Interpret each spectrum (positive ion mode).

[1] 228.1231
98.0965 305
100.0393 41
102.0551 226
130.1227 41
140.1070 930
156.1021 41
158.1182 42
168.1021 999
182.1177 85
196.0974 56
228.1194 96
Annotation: Composition C11H18NO4+; not identified further. Class: Carboxylic acids and derivatives. Estimated probability 1.00. Observed at 8.2 min.
Fragment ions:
  98.0965: C6H12N+
  100.0393: C4H6NO2+
  102.0551: C4H8NO2+
  130.1227: C7H16NO+ (loss of C4H2O3)
  140.1070: C8H14NO+ (loss of C3H4O3)
  156.1021: C8H14NO2+ (loss of C3H4O2)
  158.1182: C8H16NO2+ (loss of C3H2O2)
  168.1021: C9H14NO2+ (loss of C2H4O2)
  182.1177: C10H16NO2+ (loss of CH2O2)
  196.0974: C10H14NO3+ (loss of CH4O)

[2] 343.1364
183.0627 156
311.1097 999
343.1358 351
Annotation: C14H24NaO8+; most likely C14H24O8 as [M+Na]+. No structure assigned. Estimated probability 0.98. Observed at 8.2 min.
Fragment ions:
  183.0627: C7H12NaO4+
  311.1097: C13H20NaO7+ (loss of CH4O)
  343.1358: precursor

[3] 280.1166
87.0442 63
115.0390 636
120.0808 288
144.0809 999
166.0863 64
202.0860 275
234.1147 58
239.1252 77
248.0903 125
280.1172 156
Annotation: C14H18NO5+; most likely C14H17NO5 as [M+H]+. No structure assigned. Estimated probability 0.92. Observed at 8.2 min.
Fragment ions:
  87.0442: C4H7O2+
  115.0390: C5H7O3+
  120.0808: C8H10N+
  144.0809: C10H10N+
  166.0863: C9H12NO2+
  202.0860: C12H12NO2+ (loss of C2H6O3)
  280.1172: precursor
Possible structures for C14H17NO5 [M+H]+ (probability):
  2-[(4-methoxy-4-oxobutanoyl)amino]-3-phenylpropanoic acid, COC(=O)CCC(=O)NC(Cc1ccccc1)C(=O)O (in silico): 19%
  something else: 81%

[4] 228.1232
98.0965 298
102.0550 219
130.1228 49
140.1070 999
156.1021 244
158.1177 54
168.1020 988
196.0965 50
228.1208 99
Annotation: Composition C11H18NO4+; not identified further. Estimated probability 1.00. Observed at 8.3 min.
Fragment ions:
  98.0965: C6H12N+
  102.0550: C4H8NO2+
  130.1228: C7H16NO+ (loss of C4H2O3)
  140.1070: C8H14NO+ (loss of C3H4O3)
  156.1021: C8H14NO2+ (loss of C3H4O2)
  158.1177: C8H16NO2+ (loss of C3H2O2)
  168.1020: C9H14NO2+ (loss of C2H4O2)
  196.0965: C10H14NO3+ (loss of CH4O)
  228.1208: precursor

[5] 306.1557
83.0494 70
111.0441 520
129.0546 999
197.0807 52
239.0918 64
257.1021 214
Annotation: C13H24NO7+; most likely C13H20O7 as [M+NH4]+. No structure assigned. Estimated probability 0.98. Observed at 8.3 min.
Fragment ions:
  83.0494: C5H7O+
  111.0441: C6H7O2+
  129.0546: C6H9O3+
  197.0807: C10H13O4+
  239.0918: C12H15O5+ (loss of CH9NO2)
  257.1021: C12H17O6+ (loss of CH7NO)

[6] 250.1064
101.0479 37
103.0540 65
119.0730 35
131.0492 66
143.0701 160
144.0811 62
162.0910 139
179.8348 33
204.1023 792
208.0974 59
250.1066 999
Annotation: Composition C13H16NO4+; not identified further. Estimated probability 1.00. Observed at 8.3 min.
Fragment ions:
  103.0540: C8H7+
  131.0492: C9H7O+
  143.0701: C7H11O3+
  144.0811: C10H10N+
  162.0910: C10H12NO+ (loss of C3H4O3)
  204.1023: C12H14NO2+ (loss of CH2O2)
  208.0974: C11H14NO3+ (loss of C2H2O)
  250.1066: precursor

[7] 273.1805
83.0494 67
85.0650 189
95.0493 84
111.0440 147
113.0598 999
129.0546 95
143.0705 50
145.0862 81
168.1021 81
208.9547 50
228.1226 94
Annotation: Ion formula probably C13H25N2O4+. Estimated probability 0.64. Observed at 8.3 min.
Fragment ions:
  83.0494: C5H7O+
  85.0650: C5H9O+
  95.0493: C6H7O+
  111.0440: C6H7O2+
  113.0598: C6H9O2+
  129.0546: C6H9O3+
  143.0705: C7H11O3+
  145.0862: C7H13O3+
  168.1021: C9H14NO2+
  228.1226: C11H18NO4+ (loss of C2H7N)

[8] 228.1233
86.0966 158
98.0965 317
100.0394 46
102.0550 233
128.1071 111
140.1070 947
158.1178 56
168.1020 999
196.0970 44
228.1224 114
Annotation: Composition C11H18NO4+; not identified further. Estimated probability 1.00. Observed at 8.4 min.
Fragment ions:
  86.0966: C5H12N+
  98.0965: C6H12N+
  100.0394: C4H6NO2+
  102.0550: C4H8NO2+
  128.1071: C7H14NO+
  140.1070: C8H14NO+ (loss of C3H4O3)
  158.1178: C8H16NO2+ (loss of C3H2O2)
  168.1020: C9H14NO2+ (loss of C2H4O2)
  196.0970: C10H14NO3+ (loss of CH4O)
  228.1224: precursor

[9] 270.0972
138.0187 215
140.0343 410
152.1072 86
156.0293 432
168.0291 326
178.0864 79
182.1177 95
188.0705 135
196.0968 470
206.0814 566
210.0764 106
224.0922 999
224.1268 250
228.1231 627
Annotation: C12H16NO6+; most likely C12H15NO6 as [M+H]+. No structure assigned. Class: Carboxylic acids and derivatives. Estimated probability 0.94. Observed at 8.4 min.
Fragment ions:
  138.0187: C6H4NO3+
  140.0343: C6H6NO3+
  152.1072: C9H14NO+
  156.0293: C6H6NO4+
  168.0291: C7H6NO4+
  178.0864: C10H12NO2+ (loss of C2H4O4)
  182.1177: C10H16NO2+ (loss of C2O4)
  188.0705: C11H10NO2+ (loss of CH6O4)
  196.0968: C10H14NO3+ (loss of C2H2O3)
  206.0814: C11H12NO3+ (loss of CH2O2 + H2O)
  210.0764: C10H12NO4+ (loss of C2H4O2)
  224.0922: C11H14NO4+ (loss of CH2O2)
Possible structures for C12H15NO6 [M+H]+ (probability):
  CC(C)CC(C(=O)O)N1C(=O)C=C(C(=O)O)CC1=O: 18%
  something else: 82%

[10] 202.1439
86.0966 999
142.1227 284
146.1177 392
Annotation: C10H20NO3+; most likely C10H19NO3 as [M+H]+. No structure assigned. Class: Carboxylic acids and derivatives. Estimated probability 0.96. Observed at 8.5 min.
Fragment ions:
  86.0966: C5H12N+
  142.1227: C8H16NO+ (loss of C2H4O2)
  146.1177: C7H16NO2+ (loss of C3H4O)

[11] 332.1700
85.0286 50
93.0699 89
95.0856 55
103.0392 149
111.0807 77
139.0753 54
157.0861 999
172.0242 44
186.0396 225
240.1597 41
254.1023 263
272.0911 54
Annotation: Composition C15H26NO7+; not identified further. Estimated probability 1.00. Observed at 8.5 min.
Fragment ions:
  85.0286: C4H5O2+
  93.0699: C7H9+
  95.0856: C7H11+
  103.0392: C4H7O3+
  111.0807: C7H11O+
  139.0753: C8H11O2+
  157.0861: C8H13O3+
  172.0242: C6H6NO5+
  186.0396: C7H8NO5+
  240.1597: C13H22NO3+ (loss of C2H4O4)
  254.1023: C12H16NO5+ (loss of C3H10O2)

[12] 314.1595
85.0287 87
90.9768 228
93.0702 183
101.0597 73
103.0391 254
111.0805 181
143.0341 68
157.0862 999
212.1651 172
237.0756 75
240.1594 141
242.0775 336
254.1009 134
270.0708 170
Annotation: Composition C15H24NO6+; not identified further. Estimated probability 0.99. Observed at 8.6 min.
Fragment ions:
  85.0287: C4H5O2+
  93.0702: C7H9+
  101.0597: C5H9O2+
  103.0391: C4H7O3+
  111.0805: C7H11O+
  143.0341: C6H7O4+
  157.0862: C8H13O3+
  212.1651: C12H22NO2+
  237.0756: C12H13O5+ (loss of C3H11NO)
  240.1594: C13H22NO3+ (loss of C2H2O3)
  242.0775: C11H14O6+•

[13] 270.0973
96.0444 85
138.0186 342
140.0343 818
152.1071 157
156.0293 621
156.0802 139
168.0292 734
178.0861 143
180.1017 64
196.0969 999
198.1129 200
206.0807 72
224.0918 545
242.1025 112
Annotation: C12H16NO6+; most likely C12H15NO6 as [M+H]+. No structure assigned. Estimated probability 0.97. Observed at 8.6 min.
Fragment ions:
  96.0444: C5H6NO+
  138.0186: C6H4NO3+
  140.0343: C6H6NO3+
  152.1071: C9H14NO+
  156.0293: C6H6NO4+
  156.0802: C11H10N+
  168.0292: C7H6NO4+
  178.0861: C10H12NO2+ (loss of C2H4O4)
  180.1017: C10H14NO2+ (loss of C2H2O4)
  196.0969: C10H14NO3+ (loss of C2H2O3)
  198.1129: C10H16NO3+ (loss of C2O3)
  206.0807: C11H12NO3+ (loss of CH2O2 + H2O)
  224.0918: C11H14NO4+ (loss of CH2O2)
  242.1025: C11H16NO5+ (loss of CO)
Possible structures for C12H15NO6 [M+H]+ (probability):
  CC(C)CC(C(=O)O)N1C(=O)C=C(C(=O)O)CC1=O: 18%
  something else: 82%

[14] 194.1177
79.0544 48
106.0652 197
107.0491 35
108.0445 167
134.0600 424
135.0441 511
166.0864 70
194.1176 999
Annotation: Composition C11H16NO2+; not identified further. Estimated probability 1.00. Observed at 8.6 min.
Fragment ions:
  79.0544: C6H7+
  106.0652: C7H8N+ (loss of C4H8O2)
  107.0491: C7H7O+ (loss of C4H9NO)
  108.0445: C6H6NO+ (loss of C5H10O)
  134.0600: C8H8NO+ (loss of C3H8O)
  135.0441: C8H7O2+ (loss of C3H9N)
  166.0864: C9H12NO2+ (loss of C2H4)
  194.1176: precursor
Possible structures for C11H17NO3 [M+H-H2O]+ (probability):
  isoproterenol, CC(C)NCC(O)c1ccc(O)c(O)c1: 30%
  something else: 70%

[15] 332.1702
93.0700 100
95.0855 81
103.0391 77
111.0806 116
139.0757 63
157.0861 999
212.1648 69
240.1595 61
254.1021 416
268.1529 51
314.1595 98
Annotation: C15H26NO7+; most likely C15H25NO7 as [M+H]+. No structure assigned. Estimated probability 0.90. Observed at 8.6 min.
Fragment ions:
  93.0700: C7H9+
  95.0855: C7H11+
  103.0391: C4H7O3+
  111.0806: C7H11O+
  139.0757: C8H11O2+
  157.0861: C8H13O3+
  212.1648: C12H22NO2+
  240.1595: C13H22NO3+ (loss of C2H4O4)
  254.1021: C12H16NO5+ (loss of C3H10O2)
  314.1595: C15H24NO6+ (loss of H2O)

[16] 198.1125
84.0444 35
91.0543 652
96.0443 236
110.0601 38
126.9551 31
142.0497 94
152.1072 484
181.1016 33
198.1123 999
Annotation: Composition C10H16NO3+; not identified further. Possibly formed in the source. Estimated probability 0.99. Observed at 8.7 min.
Fragment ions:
  84.0444: C4H6NO+
  91.0543: C7H7+
  96.0443: C5H6NO+
  110.0601: C6H8NO+ (loss of C4H8O2)
  142.0497: C6H8NO3+ (loss of C4H8)
  152.1072: C9H14NO+ (loss of CH2O2)
  198.1123: precursor

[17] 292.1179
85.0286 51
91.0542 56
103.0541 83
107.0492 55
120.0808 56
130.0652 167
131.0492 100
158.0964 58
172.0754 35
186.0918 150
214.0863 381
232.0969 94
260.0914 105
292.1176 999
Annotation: Composition C15H18NO5+; not identified further. Class: Carboxylic acids and derivatives. Estimated probability 1.00. Observed at 8.7 min.
Fragment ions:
  85.0286: C4H5O2+
  91.0542: C7H7+
  103.0541: C8H7+
  107.0492: C7H7O+
  120.0808: C8H10N+
  130.0652: C9H8N+
  131.0492: C9H7O+
  158.0964: C11H12N+
  172.0754: C11H10NO+
  186.0918: C12H12NO+
  214.0863: C13H12NO2+ (loss of C2H6O3)
  232.0969: C13H14NO3+ (loss of C2H4O2)
  260.0914: C14H14NO4+ (loss of CH4O)
  292.1176: precursor

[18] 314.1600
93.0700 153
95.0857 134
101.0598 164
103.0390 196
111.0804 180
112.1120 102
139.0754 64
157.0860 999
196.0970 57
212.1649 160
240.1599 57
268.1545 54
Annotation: Composition C15H24NO6+; not identified further. Estimated probability 0.99. Observed at 8.7 min.
Fragment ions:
  93.0700: C7H9+
  95.0857: C7H11+
  101.0598: C5H9O2+
  103.0390: C4H7O3+
  111.0804: C7H11O+
  112.1120: C7H14N+
  139.0754: C8H11O2+
  157.0860: C8H13O3+
  196.0970: C10H14NO3+
  212.1649: C12H22NO2+
  240.1599: C13H22NO3+ (loss of C2H2O3)
  268.1545: C14H22NO4+ (loss of CH2O2)

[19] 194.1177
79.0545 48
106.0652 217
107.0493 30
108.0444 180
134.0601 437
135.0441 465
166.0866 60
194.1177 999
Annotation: Composition C11H16NO2+; not identified further. Estimated probability 1.00. Observed at 8.7 min.
Fragment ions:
  79.0545: C6H7+
  106.0652: C7H8N+ (loss of C4H8O2)
  107.0493: C7H7O+ (loss of C4H9NO)
  108.0444: C6H6NO+ (loss of C5H10O)
  134.0601: C8H8NO+ (loss of C3H8O)
  135.0441: C8H7O2+ (loss of C3H9N)
  166.0866: C9H12NO2+ (loss of C2H4)
  194.1177: precursor
Possible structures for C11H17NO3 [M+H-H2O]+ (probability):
  isoproterenol, CC(C)NCC(O)c1ccc(O)c(O)c1: 30%
  something else: 70%

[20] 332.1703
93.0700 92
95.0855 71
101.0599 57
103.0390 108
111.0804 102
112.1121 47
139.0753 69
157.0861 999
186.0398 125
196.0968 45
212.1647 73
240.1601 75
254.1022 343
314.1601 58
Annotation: C15H26NO7+; most likely C15H25NO7 as [M+H]+. No structure assigned. Estimated probability 0.91. Observed at 8.7 min.
Fragment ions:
  93.0700: C7H9+
  95.0855: C7H11+
  101.0599: C5H9O2+
  103.0390: C4H7O3+
  111.0804: C7H11O+
  112.1121: C7H14N+
  139.0753: C8H11O2+
  157.0861: C8H13O3+
  186.0398: C7H8NO5+
  196.0968: C10H14NO3+
  212.1647: C12H22NO2+
  240.1601: C13H22NO3+ (loss of C2H4O4)
  254.1022: C12H16NO5+ (loss of C3H10O2)
  314.1601: C15H24NO6+ (loss of H2O)

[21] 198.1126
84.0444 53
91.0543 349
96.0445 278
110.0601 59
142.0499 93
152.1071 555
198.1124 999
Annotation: Composition C10H16NO3+; not identified further. Class: Carboxylic acids and derivatives. Possibly formed in the source. Estimated probability 0.99. Observed at 8.7 min.
Fragment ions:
  84.0444: C4H6NO+
  91.0543: C7H7+
  96.0445: C5H6NO+
  110.0601: C6H8NO+ (loss of C4H8O2)
  142.0499: C6H8NO3+ (loss of C4H8)
  152.1071: C9H14NO+ (loss of CH2O2)
  198.1124: precursor

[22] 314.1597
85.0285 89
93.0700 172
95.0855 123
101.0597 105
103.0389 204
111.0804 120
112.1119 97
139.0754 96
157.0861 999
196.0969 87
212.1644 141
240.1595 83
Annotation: Composition C15H24NO6+; not identified further. Estimated probability 0.99. Observed at 8.8 min.
Fragment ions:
  85.0285: C4H5O2+
  93.0700: C7H9+
  95.0855: C7H11+
  101.0597: C5H9O2+
  103.0389: C4H7O3+
  111.0804: C7H11O+
  112.1119: C7H14N+
  139.0754: C8H11O2+
  157.0861: C8H13O3+
  196.0969: C10H14NO3+
  212.1644: C12H22NO2+
  240.1595: C13H22NO3+ (loss of C2H2O3)

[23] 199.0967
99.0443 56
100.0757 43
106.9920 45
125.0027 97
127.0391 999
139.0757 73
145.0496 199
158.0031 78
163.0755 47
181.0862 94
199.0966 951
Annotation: C10H15O4+; most likely C10H14O4 as [M+H]+. No structure assigned. Estimated probability 0.75. Observed at 8.9 min.
Fragment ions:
  99.0443: C5H7O2+
  127.0391: C6H7O3+ (loss of C4H8O)
  139.0757: C8H11O2+ (loss of C2H4O2)
  145.0496: C6H9O4+ (loss of C4H6)
  163.0755: C10H11O2+ (loss of 2 H2O)
  181.0862: C10H13O3+ (loss of H2O)
  199.0966: precursor

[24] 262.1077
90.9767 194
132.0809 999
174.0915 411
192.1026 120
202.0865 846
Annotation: Composition C14H16NO4+; not identified further. Estimated probability 1.00. Observed at 8.9 min.
Fragment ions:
  132.0809: C9H10N+
  174.0915: C11H12NO+ (loss of C3H4O3)
  192.1026: C11H14NO2+ (loss of C3H2O2)
  202.0865: C12H12NO2+ (loss of C2H4O2)

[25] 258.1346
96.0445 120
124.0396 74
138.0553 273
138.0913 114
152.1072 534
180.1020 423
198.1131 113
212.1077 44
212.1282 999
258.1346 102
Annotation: C12H20NO5+; most likely C12H19NO5 as [M+H]+. No structure assigned. Class: Carboxylic acids and derivatives. Estimated probability 0.90. Observed at 8.9 min.
Fragment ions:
  96.0445: C5H6NO+
  124.0396: C6H6NO2+
  138.0553: C7H8NO2+
  138.0913: C8H12NO+
  152.1072: C9H14NO+
  180.1020: C10H14NO2+ (loss of C2H6O3)
  198.1131: C10H16NO3+ (loss of C2H4O2)
  212.1282: C11H18NO3+ (loss of CH2O2)
  258.1346: precursor

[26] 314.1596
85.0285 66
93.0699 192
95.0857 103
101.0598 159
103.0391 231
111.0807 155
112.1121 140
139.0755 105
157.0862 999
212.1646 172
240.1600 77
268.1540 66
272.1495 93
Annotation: Composition C15H24NO6+; not identified further. Estimated probability 0.99. Observed at 9.0 min.
Fragment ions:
  85.0285: C4H5O2+
  93.0699: C7H9+
  95.0857: C7H11+
  101.0598: C5H9O2+
  103.0391: C4H7O3+
  111.0807: C7H11O+
  112.1121: C7H14N+
  139.0755: C8H11O2+
  157.0862: C8H13O3+
  212.1646: C12H22NO2+
  240.1600: C13H22NO3+ (loss of C2H2O3)
  268.1540: C14H22NO4+ (loss of CH2O2)
  272.1495: C13H22NO5+ (loss of C2H2O)

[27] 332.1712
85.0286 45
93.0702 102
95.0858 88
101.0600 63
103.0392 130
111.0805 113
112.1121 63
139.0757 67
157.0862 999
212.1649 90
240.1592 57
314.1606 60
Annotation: Composition C15H26NO7+; not identified further. Estimated probability 1.00. Observed at 9.0 min.
Fragment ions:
  85.0286: C4H5O2+
  93.0702: C7H9+
  95.0858: C7H11+
  101.0600: C5H9O2+
  103.0392: C4H7O3+
  111.0805: C7H11O+
  112.1121: C7H14N+
  139.0757: C8H11O2+
  157.0862: C8H13O3+
  212.1649: C12H22NO2+
  240.1592: C13H22NO3+ (loss of C2H4O4)
  314.1606: C15H24NO6+ (loss of H2O)

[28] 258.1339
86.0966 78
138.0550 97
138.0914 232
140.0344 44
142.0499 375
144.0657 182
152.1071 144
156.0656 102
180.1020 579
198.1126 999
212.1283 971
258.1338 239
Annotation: C12H20NO5+; most likely C12H19NO5 as [M+H]+. No structure assigned. Estimated probability 0.95. Observed at 9.0 min.
Fragment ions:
  86.0966: C5H12N+
  138.0550: C7H8NO2+
  138.0914: C8H12NO+
  140.0344: C6H6NO3+
  142.0499: C6H8NO3+
  144.0657: C6H10NO3+
  152.1071: C9H14NO+
  156.0656: C7H10NO3+
  180.1020: C10H14NO2+ (loss of C2H6O3)
  198.1126: C10H16NO3+ (loss of C2H4O2)
  212.1283: C11H18NO3+ (loss of CH2O2)
  258.1338: precursor
Possible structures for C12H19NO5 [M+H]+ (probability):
  COC(=O)C1CC(=O)N(C(CC(C)C)C(=O)O)C1: 8%
  COC(=O)C1CCC(=O)N1C(CC(C)C)C(=O)O (in silico): 4%
  something else: 88%

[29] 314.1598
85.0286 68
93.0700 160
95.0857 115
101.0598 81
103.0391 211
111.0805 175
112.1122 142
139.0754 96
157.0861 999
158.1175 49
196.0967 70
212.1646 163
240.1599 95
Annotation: Composition C15H24NO6+; not identified further. Estimated probability 0.99. Observed at 9.1 min.
Fragment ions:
  85.0286: C4H5O2+
  93.0700: C7H9+
  95.0857: C7H11+
  101.0598: C5H9O2+
  103.0391: C4H7O3+
  111.0805: C7H11O+
  112.1122: C7H14N+
  139.0754: C8H11O2+
  157.0861: C8H13O3+
  158.1175: C8H16NO2+
  196.0967: C10H14NO3+
  212.1646: C12H22NO2+
  240.1599: C13H22NO3+ (loss of C2H2O3)

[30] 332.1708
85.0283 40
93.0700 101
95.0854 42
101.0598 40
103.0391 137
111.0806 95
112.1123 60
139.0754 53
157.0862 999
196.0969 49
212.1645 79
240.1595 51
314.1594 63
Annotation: Composition C15H26NO7+; not identified further. Estimated probability 1.00. Observed at 9.1 min.
Fragment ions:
  85.0283: C4H5O2+
  93.0700: C7H9+
  95.0854: C7H11+
  101.0598: C5H9O2+
  103.0391: C4H7O3+
  111.0806: C7H11O+
  112.1123: C7H14N+
  139.0754: C8H11O2+
  157.0862: C8H13O3+
  196.0969: C10H14NO3+
  212.1645: C12H22NO2+
  240.1595: C13H22NO3+ (loss of C2H4O4)
  314.1594: C15H24NO6+ (loss of H2O)

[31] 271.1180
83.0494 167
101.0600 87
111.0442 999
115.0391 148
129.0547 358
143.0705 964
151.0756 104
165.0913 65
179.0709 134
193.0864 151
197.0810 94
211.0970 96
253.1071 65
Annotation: Ion formula probably C13H19O6+. Estimated probability 0.68. Observed at 9.2 min.
Fragment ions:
  83.0494: C5H7O+
  101.0600: C5H9O2+
  111.0442: C6H7O2+
  115.0391: C5H7O3+
  129.0547: C6H9O3+
  143.0705: C7H11O3+
  151.0756: C9H11O2+
  165.0913: C10H13O2+
  179.0709: C10H11O3+ (loss of C3H8O3)
  193.0864: C11H13O3+ (loss of C2H6O3)
  197.0810: C10H13O4+ (loss of C3H6O2)
  211.0970: C11H15O4+ (loss of C2H4O2)
  253.1071: C13H17O5+ (loss of H2O)

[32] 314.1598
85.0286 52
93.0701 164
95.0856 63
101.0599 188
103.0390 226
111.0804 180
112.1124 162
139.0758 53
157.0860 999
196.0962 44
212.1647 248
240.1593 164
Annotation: Composition C15H24NO6+; not identified further. Estimated probability 0.99. Observed at 9.2 min.
Fragment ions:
  85.0286: C4H5O2+
  93.0701: C7H9+
  95.0856: C7H11+
  101.0599: C5H9O2+
  103.0390: C4H7O3+
  111.0804: C7H11O+
  112.1124: C7H14N+
  139.0758: C8H11O2+
  157.0860: C8H13O3+
  196.0962: C10H14NO3+
  212.1647: C12H22NO2+
  240.1593: C13H22NO3+ (loss of C2H2O3)

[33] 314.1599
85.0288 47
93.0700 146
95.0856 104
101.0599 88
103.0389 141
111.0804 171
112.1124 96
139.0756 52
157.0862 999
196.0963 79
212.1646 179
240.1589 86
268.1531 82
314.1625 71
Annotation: Composition C15H24NO6+; not identified further. Estimated probability 0.99. Observed at 9.2 min.
Fragment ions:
  85.0288: C4H5O2+
  93.0700: C7H9+
  95.0856: C7H11+
  101.0599: C5H9O2+
  103.0389: C4H7O3+
  111.0804: C7H11O+
  112.1124: C7H14N+
  139.0756: C8H11O2+
  157.0862: C8H13O3+
  196.0963: C10H14NO3+
  212.1646: C12H22NO2+
  240.1589: C13H22NO3+ (loss of C2H2O3)
  268.1531: C14H22NO4+ (loss of CH2O2)
  314.1625: precursor

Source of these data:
Organism or sample type: Serratia plymuthica
Mass spectrometer: Q-Exactive
Preparation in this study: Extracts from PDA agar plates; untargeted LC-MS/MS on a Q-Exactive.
Treatment: monoculture
Medium: PDA agar
Data set: Fusarium - Serratia Interaction
MassIVE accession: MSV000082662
